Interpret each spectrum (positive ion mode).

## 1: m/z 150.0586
strong (>30%): 102.0551 [C4H8NO2+ loss of CH4S] 104.0530 [C4H10NS+ loss of CH2O2] 133.0319 [C5H9O2S+ loss of NH3]
medium (5-30%): 87.0265 [C4H7S+ loss of CH5NO2] 150.0584 [C5H12NO2S+ (precursor)]
Annotation?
Composition C5H12NO2S+; not identified further. Estimated probability 1.00. RT = 0.6 min

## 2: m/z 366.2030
strong (>30%): 128.1071 [C7H14NO+] 173.1286 [C8H17N2O2+] 201.1234 [C9H17N2O3+]
medium (5-30%): 101.0712 [C4H9N2O+] 120.0809 [C8H10N+] 136.0757 [C8H10NO+] 138.0914 [C8H12NO+] 166.0865 [C9H12NO2+] 267.1345 [C13H19N2O4+ loss of C5H9NO] 331.1226 349.1325
weak (<5%): 84.0808 [C5H10N+] 86.0967 [C5H12N+] 155.1179 [C8H15N2O+] 183.1136 207.1128 [C11H15N2O2+] 221.1297 249.1235 [C13H17N2O3+] 348.1923 [C18H26N3O4+ loss of H2O]
Identity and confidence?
C18H28N3O5+; most likely C18H27N3O5 as [M+H]+. No structure assigned. Estimated probability 0.99. RT = 2.1 min.
Ranked candidates for C18H27N3O5 [M+H]+: Val-Thr-Phe, CC(C)C(N)C(=O)NC(C(=O)NC(Cc1ccccc1)C(=O)O)C(C)O: 44% | not listed: 56%

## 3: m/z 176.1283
strong (>30%): 140.1071 [C8H14NO+ loss of 2 H2O] 176.1283 [C8H18NO3+ (precursor)]
medium (5-30%): 76.0760 [C3H10NO+] 88.0395 101.0598 [C5H9O2+ loss of C3H9NO] 102.0915 [C5H12NO+ loss of C3H6O2] 112.0758 112.1122 [C7H14N+ loss of CH2O2 + H2O] 134.0448 158.1178 [C8H16NO2+ loss of H2O]
weak (<5%): 82.0654 83.0494 [C5H7O+ loss of C3H11NO2] 84.0810 104.0705 [C4H10NO2+ loss of C4H8O] 106.9919 116.0341 130.0501 130.0863 130.1228 158.0451 158.0816
Which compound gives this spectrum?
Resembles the [M+H]+ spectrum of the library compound (CC(CO)NCCCC(=O)O, m/z 162.1125); the precursor differs by +CH2. (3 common, 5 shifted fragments) Formula C8H17NO3, [M+H]+. The formula is firmer than the structure. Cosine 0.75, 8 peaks. RT = 0.6 min

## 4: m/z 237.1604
strong (>30%): 120.0810 [C8H10N+] 237.1602 [C13H21N2O2+ (precursor)]
medium (5-30%): 86.0966 [C5H12N+] 137.1074 [C8H13N2+]
weak (<5%): 80.0255 84.0810 [C5H10N+] 101.0598 112.9110 130.0867 147.1130 156.0763 183.9126 213.9228
Identity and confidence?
Composition C13H21N2O2+; not identified further. Estimated probability 0.99. RT = 2.0 min

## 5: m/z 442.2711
strong (>30%): 206.1178 [C12H16NO2+] 442.2706 [C25H36N3O4+ (precursor)]
medium (5-30%): 107.0493 [C7H7O+] 149.0599 [C9H9O2+] 205.1339 [C12H17N2O+] 220.1335 [C13H18NO2+] 276.2076 [C16H26N3O+] 277.1915 [C16H25N2O2+] 294.2180 [C16H28N3O2+] 425.2438 [C25H33N2O4+ loss of NH3]
weak (<5%): 223.1444
Annotation?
C25H36N3O4+; most likely C25H35N3O4 as [M+H]+. No structure assigned. Estimated probability 0.87. RT = 2.2 min.
Ranked candidates for C25H35N3O4 [M+H]+: NCCCCN(CCCNC(=O)CCc1ccc(O)cc1)C(=O)CCc1ccc(O)cc1 (in silico): 11% | O=C(CCc1ccc(O)cc1)NCCCCNCCCNC(=O)CCc1ccc(O)cc1 (in silico): 5% | not listed: 84%

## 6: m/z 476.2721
strong (>30%): 84.0810 [C5H10N+] 129.1025 [C6H13N2O+] 147.1128 [C6H15N2O2+] 201.1234 [C9H17N2O3+] 476.2720 [C20H38N5O8+ (precursor)]
medium (5-30%): 86.0966 [C5H12N+] 130.0865 [C6H12NO2+] 156.1017 [C8H14NO2+] 189.0870 [C7H13N2O4+] 217.0824 [C8H13N2O5+] 229.1177 [C10H17N2O4+] 230.1501 [C10H20N3O3+] 248.1608 [C10H22N3O4+] 260.1970 [C12H26N3O3+]
weak (<5%): 84.0447 [C4H6NO+] 129.0668 [C5H9N2O2+] 133.0599 141.1013 171.0776 [C7H11N2O3+] 182.0814 [C9H12NO3+] 183.1130 [C9H15N2O2+] 195.1703 361.2481 403.8178 459.2425
Identity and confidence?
C20H38N5O8+; most likely C20H37N5O8 as [M+H]+. No structure assigned. Estimated probability 0.99. RT = 0.6 min.
Ranked candidates for C20H37N5O8 [M+H]+: CC(C)CC(NC(=O)C(N)CC(=O)O)C(=O)NC(C(=O)NC(CCCCN)C(=O)O)C(C)O (in silico): 11% | CCC(C)C(NC(=O)C(N)CC(=O)O)C(=O)NC(C(=O)NC(CCCCN)C(=O)O)C(C)O (in silico): 6% | not listed: 83%

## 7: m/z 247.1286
strong (>30%): 86.0966 [C5H12N+] 148.0606 [C5H10NO4+ loss of C5H9NO] 247.1305 [C10H19N2O5+ (precursor)]
medium (5-30%): 84.0445 [C4H6NO+] 84.0811 [C5H10N+] 87.0999 102.0553 [C4H8NO2+] 112.0758 [C6H10NO+] 130.0500 [C5H8NO3+] 130.0867 [C6H12NO2+] 133.0610 [C4H9N2O3+] 134.0647 183.1127 [C9H15N2O2+ loss of CH2O2 + H2O] 201.1248 229.1193 [C10H17N2O4+ loss of H2O]
weak (<5%): 98.0602 110.0604 144.0661 169.0981 184.0979 [C9H14NO3+ loss of CH5NO2] 188.0927 211.1079 [C10H15N2O3+ loss of 2 H2O] 229.1558 230.1216
Best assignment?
C10H19N2O5+; most likely C10H18N2O5 as [M+H]+. No structure assigned. Estimated probability 0.96. RT = 0.6 min

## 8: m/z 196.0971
strong (>30%): 96.0445 [C5H6NO+] 101.0599 [C5H9O2+ loss of C5H5NO] 126.0221 196.0969 [C10H14NO3+ (precursor)]
medium (5-30%): 83.0494 [C5H7O+] 87.0443 [C4H7O2+] 110.0602 [C6H8NO+ loss of C4H6O2]
weak (<5%): 164.0567
Which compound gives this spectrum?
Composition C10H14NO3+; not identified further. Estimated probability 0.98. RT = 0.7 min.
Ranked candidates for C10H13NO3 [M+H]+: 5-(4-oxo-1-pyridinyl)pentanoic acid, O=C(O)CCCCn1ccc(=O)cc1: 13% | not listed: 87%

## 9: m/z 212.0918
strong (>30%): 168.0656 [C8H10NO3+ loss of C2H4O] 212.0916 [C10H14NO4+ (precursor)]
medium (5-30%): 87.0441 [C4H7O2+] 108.0443 [C6H6NO+] 120.0809 [C8H10N+ loss of C2H4O4] 126.0551 [C6H8NO2+ loss of C4H6O2] 150.0555 [C8H8NO2+ loss of C2H6O2] 166.0863 [C9H12NO2+ loss of CH2O2] 184.0974 [C9H14NO3+ loss of CO] 194.0808 [C10H12NO3+ loss of H2O]
weak (<5%): 84.0809 [C5H10N+] 96.0445 [C5H6NO+] 96.9508 110.0605 122.0595 [C7H8NO+ loss of C3H6O3] 124.0758 [C7H10NO+ loss of C3H4O3] 129.1018 138.0910 [C8H12NO+ loss of C2H2O3] 150.0912 [C9H12NO+ loss of CH2O3]
What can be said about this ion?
Composition C10H14NO4+; not identified further. Estimated probability 0.99. RT = 0.6 min.
Ranked candidates for C10H13NO4 [M+H]+: 4-[2-formyl-5-(hydroxymethyl)pyrrol-1-yl]butanoic acid, O=Cc1ccc(CO)n1CCCC(=O)O: 15% | 4-[5-hydroxy-2-(hydroxymethyl)pyridin-1-ium-1-yl]butanoate, O=C([O-])CCC[n+]1cc(O)ccc1CO: 8% | 4-(3-hydroxy-2-methyl-4-oxo-1-pyridinyl)butanoic acid, Cc1c(O)c(=O)ccn1CCCC(=O)O: 3% | not listed: 74%

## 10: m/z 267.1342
strong (>30%): 267.1341 [C13H19N2O4+ (precursor)]
medium (5-30%): 84.0810 [C5H10N+] 96.0445 [C5H6NO+] 122.0714 126.0914 [C7H12NO+] 130.0864 [C6H12NO2+] 150.0549 [C8H8NO2+] 172.0966 [C8H14NO3+ loss of C5H5NO]
weak (<5%): 85.0650 [C5H9O+] 86.0964 [C5H12N+] 102.0912 110.0963 [C7H12N+] 146.0434 154.0863 [C8H12NO2+] 225.1231 [C11H17N2O3+ loss of C2H2O] 249.1214
Best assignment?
Composition C13H19N2O4+; not identified further. Estimated probability 0.96. RT = 0.7 min.
Ranked candidates for C13H18N2O4 [M+H]+: CC(=O)NC(CCCCn1ccc(=O)cc1)C(=O)O (in silico): 12% | CC(=O)NC(CCCC[n+]1cccc(O)c1)C(=O)[O-] (in silico): 3% | not listed: 85%

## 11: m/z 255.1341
strong (>30%): 84.0810 [C5H10N+] 126.0551 [C6H8NO2+] 130.0864 [C6H12NO2+] 255.1340 [C12H19N2O4+ (precursor)]
medium (5-30%): 154.0697 192.1018 [C11H14NO2+ loss of CH5NO2] 210.1126 [C11H16NO3+ loss of CH3NO]
weak (<5%): 86.0966 137.0457 153.0662 [C7H9N2O2+]
What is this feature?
C12H19N2O4+; most likely C12H18N2O4 as [M+H]+. No structure assigned. Estimated probability 0.71. RT = 0.6 min.
Ranked candidates: NC(CCCC[n+]1cc(O)cc(CO)c1)C(=O)O as [M]+: 12% | Pyridosine, Cc1cc(=O)c(O)cn1CCCCC(N)C(=O)O as [M+H]+: 10% | Cc1c(O)c(=O)ccn1CCCCC(N)C(=O)O as [M+H]+: 4% | not listed: 74%

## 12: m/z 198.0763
strong (>30%): 154.0499 [C7H8NO3+ loss of C2H4O] 180.0654 [C9H10NO3+ loss of H2O] 198.0757 [C9H12NO4+ (precursor)]
medium (5-30%): 120.0810 [C8H10N+ loss of CH2O4] 126.0552 [C6H8NO2+ loss of C3H4O2] 134.0599 [C8H8NO+ loss of CH2O2 + H2O] 136.0392 [C7H6NO2+ loss of C2H6O2] 136.0758 [C8H10NO+ loss of CH2O3] 138.0548 [C7H8NO2+ loss of C2H4O2] 152.0708 [C8H10NO2+ loss of CH2O2] 162.0544 [C9H8NO2+ loss of 2 H2O] 166.0499 [C8H8NO3+ loss of CH4O]
weak (<5%): 84.0805 [C5H10N+] 122.0603 [C7H8NO+ loss of C2H4O3] 126.9559 174.9845 180.1012
Best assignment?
C9H12NO4+; most likely C9H11NO4 as [M+H]+. No structure assigned. Estimated probability 0.77. RT = 0.6 min.
Ranked candidates for C9H11NO4 [M+H]+: 2-hydroxyethyl 5-amino-2-hydroxybenzoate, Nc1ccc(O)c(C(=O)OCCO)c1: 11% | CC(O)Nc1c(O)cccc1C(=O)O (in silico): 4% | not listed: 85%

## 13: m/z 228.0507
strong (>30%): 139.0391 [C7H7O3+ loss of C2H3NO3] 154.0500 [C7H8NO3+ loss of C2H2O3] 182.0450 [C8H8NO4+ loss of CH2O2] 228.0505 [C9H10NO6+ (precursor)]
medium (5-30%): 84.0446 [C4H6NO+] 96.0446 [C5H6NO+] 110.0602 [C6H8NO+] 111.0441 [C6H7O2+] 114.0551 [C5H8NO2+] 124.0397 [C6H6NO2+] 138.0550 [C7H8NO2+ loss of C2H2O4] 156.0659 [C7H10NO3+ loss of C2O3] 168.0292 [C7H6NO4+ loss of C2H4O2] 186.0403 [C7H8NO5+ loss of C2H2O] 200.0556 [C8H10NO5+ loss of CO]
weak (<5%): 97.0285 110.0236 [C5H4NO2+] 126.0549 [C6H8NO2+] 128.0704 142.0502 155.0339 163.9402 164.0342
Identity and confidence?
Composition C9H10NO6+; not identified further. Estimated probability 0.99. RT = 1.0 min

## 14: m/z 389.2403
strong (>30%): 84.0810 [C5H10N+] 86.0966 [C5H12N+] 129.1024 [C6H13N2O+] 130.0865 [C6H12NO2+] 147.1129 [C6H15N2O2+] 215.1393 [C10H19N2O3+] 371.2293 [C17H31N4O5+ loss of H2O] 389.2433 [C17H33N4O6+ (precursor)]
medium (5-30%): 84.0446 [C4H6NO+] 102.0552 [C4H8NO2+] 129.0658 [C5H9N2O2+] 141.0662 [C6H9N2O2+] 166.0867 [C9H12NO2+] 167.0902 175.1194 [C6H15N4O2+] 187.1445 [C9H19N2O2+] 197.1283 [C10H17N2O2+] 243.1344 [C11H19N2O4+] 258.1458 [C11H20N3O4+] 260.1976 [C12H26N3O3+]
weak (<5%): 86.0599 [C4H8NO+] 116.0712 [C5H10NO2+] 158.0932 [C6H12N3O2+] 170.1179 [C9H16NO2+] 181.1057 187.1075 [C8H15N2O3+] 209.1001 217.1185 242.1870 371.1537 372.2199
What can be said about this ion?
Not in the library, but it fragments like glutaminylleucyllysine (CC(C)CC(NC(=O)C(N)CCC(N)=O)C(=O)NC(CCCCN)C(=O)O) offset by +0.9840 = +O -HN. (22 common, 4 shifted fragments) Formula C17H32N4O6, [M+H]+. Likely change: NH replaced by O (such as amide to acid). Treat the relationship as a lead only. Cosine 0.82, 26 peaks. RT = 0.6 min

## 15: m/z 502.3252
strong (>30%): 84.0811 [C5H10N+] 86.0966 [C5H12N+] 129.1023 [C6H13N2O+] 130.0864 [C6H12NO2+] 147.1129 [C6H15N2O2+] 215.1393 [C10H19N2O3+] 243.1342 [C11H19N2O4+] 260.1973 [C12H26N3O3+] 502.3257 [C23H44N5O7+ (precursor)]
medium (5-30%): 84.0446 [C4H6NO+] 102.0550 [C4H8NO2+] 110.0714 [C5H8N3+] 156.0766 [C6H10N3O2+] 187.1446 [C9H19N2O2+] 197.1290 [C10H17N2O2+] 242.1874 [C12H24N3O2+] 371.2291 [C17H31N4O5+]
weak (<5%): 87.0999 116.0707 159.1132 169.0971 187.1081 [C8H15N2O3+] 199.1079 [C9H15N2O3+] 199.1821 217.1194 225.1618 243.1710 [C12H23N2O3+] 260.2243
Which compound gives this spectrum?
C23H44N5O7+; most likely C23H43N5O7 as [M+H]+. No structure assigned. Class: Polypeptides. Estimated probability 0.98. RT = 2.0 min

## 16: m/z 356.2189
strong (>30%): 356.2184 [C17H30N3O5+ (precursor)]
medium (5-30%): 110.0714 [C5H8N3+] 156.0770 [C6H10N3O2+] 310.2128 [C16H28N3O3+ loss of CH2O2]
weak (<5%): 83.0605 [C4H7N2+] 84.0809 86.0965 [C5H12N+] 93.0448 95.0605 [C5H7N2+] 112.0871 [C5H10N3+] 120.0809 167.0703 [C9H11O3+] 292.2023 297.1277 311.1975 312.2292 [C16H30N3O3+ loss of CO2]
What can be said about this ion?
C17H30N3O5+; most likely C17H29N3O5 as [M+H]+. No structure assigned. Estimated probability 0.85. RT = 2.1 min

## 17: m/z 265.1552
strong (>30%): 120.0810 [C8H10N+] 166.0864 [C9H12NO2+ loss of C5H9NO] 265.1553 [C14H21N2O3+ (precursor)]
medium (5-30%): 110.0715 122.0714 130.0865 [C6H12NO2+] 219.1497 [C13H19N2O+ loss of CH2O2] 221.0565 247.0723
weak (<5%): 84.0811 [C5H10N+] 86.0963 [C5H12N+] 156.0771
What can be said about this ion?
C14H21N2O3+; most likely C14H20N2O3 as [M+H]+. No structure assigned. Class: Carboxylic acids and derivatives. Estimated probability 0.96. RT = 2.1 min.
Ranked candidates for C14H20N2O3 [M+H]+: Valylphenylalanine, CC(C)C(N)C(=O)NC(Cc1ccccc1)C(=O)O: 30% | not listed: 70%

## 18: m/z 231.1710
strong (>30%): 86.0966 [C5H12N+] 132.1021 [C6H14NO2+ loss of C5H9NO] 214.1440 [C11H20NO3+ loss of NH3] 231.1707 [C11H23N2O3+ (precursor)]
medium (5-30%): 100.0760 [C5H10NO+] 130.0862 [C6H12NO2+] 147.1126 [C6H15N2O2+ loss of C5H8O] 168.1386 [C10H18NO+ loss of CH5NO2] 173.1286 [C8H17N2O2+ loss of C3H6O] 185.1651 [C10H21N2O+ loss of CH2O2]
weak (<5%): 84.0811 [C5H10N+] 116.0705 [C5H10NO2+] 118.0755
What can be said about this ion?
Composition C11H23N2O3+; not identified further. Estimated probability 1.00. RT = 2.0 min

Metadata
Species: Mus musculus
Mass spectrometer: Q Exactive
Preparation in this study: Fecal extracts analysed by untargeted LC-MS/MS on a Q Exactive.
Sample metadata: treatment: BSH active (BSH+); medium: normal chow diet; material: feces
Dataset: BSH diet mouse fecal QE
Tags: bile, bile salt hydrolase, diet, fecal
